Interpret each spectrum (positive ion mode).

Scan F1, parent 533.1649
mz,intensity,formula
137.023,11,C7H5O3+
283.061,4,
299.055,19,C16H11O6+
311.055,9,C17H11O6+
323.055,4,C18H11O6+
324.062,5,
327.050,25,C17H11O7+
335.091,5,C20H15O5+
337.069,4,
338.077,5,
353.067,5,C19H13O7+
353.102,100,C20H17O6+
357.060,14,C18H13O8+
371.112,5,C20H19O7+
381.060,7,
395.113,7,C22H19O7+
413.122,4,C22H21O8+
423.072,4,
441.080,5,
459.092,9,C22H19O11+ loss of C4H10O
497.144,4,C26H25O10+ loss of 2 H2O
515.154,8,C26H27O11+ loss of H2O
What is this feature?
Ion C26H29O12+, likely [M+H]+ of C26H28O12; structure open. Collision energy 27.5.

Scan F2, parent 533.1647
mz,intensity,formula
70.066,6,
137.023,36,C7H5O3+
163.039,8,C9H7O3+
195.029,7,C9H7O5+
232.070,11,
299.055,8,C16H11O6+
315.050,10,C16H11O7+
327.049,100,C17H11O7+
328.056,7,
329.066,8,C17H13O7+
353.064,17,
353.102,11,C20H17O6+
357.060,55,C18H13O8+
367.082,9,C20H15O7+
371.112,9,C20H19O7+
381.060,29,
411.071,10,
413.124,11,C22H21O8+
423.071,15,
441.081,17,
459.092,34,C22H19O11+ loss of C4H10O
533.160,14,precursor
Best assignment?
Ion C26H29O12+, likely [M+H]+ of C26H28O12; structure open. Likely class: Flavonoids. Collision energy 27.5.

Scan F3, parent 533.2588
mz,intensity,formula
57.034,7,C3H5O+
61.029,10,C2H5O2+
69.034,29,C4H5O+
69.071,8,C5H9+
81.034,14,C5H5O+
85.029,100,C4H5O2+
97.029,34,C5H5O2+
109.029,12,C6H5O2+
123.081,19,C8H11O+
127.039,29,C6H7O3+
135.080,27,C9H11O+
145.049,37,C6H9O4+
163.060,7,C6H11O5+
165.127,25,C11H17O+
191.143,94,C13H19O+
193.158,12,C13H21O+
209.153,15,C13H21O2+
315.049,21,
371.112,7,
371.206,9,C19H31O7+
515.155,7,
533.258,29,precursor
Annotation?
Composition C25H41O12+; not identified further. Collision energy 27.5.

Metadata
Organism listed for the study: Cyperus rotundus
MS platform: Q Exactive
Dataset: Reference metabolome of Cyperus rotundus, several tissues, redundant spectra removed
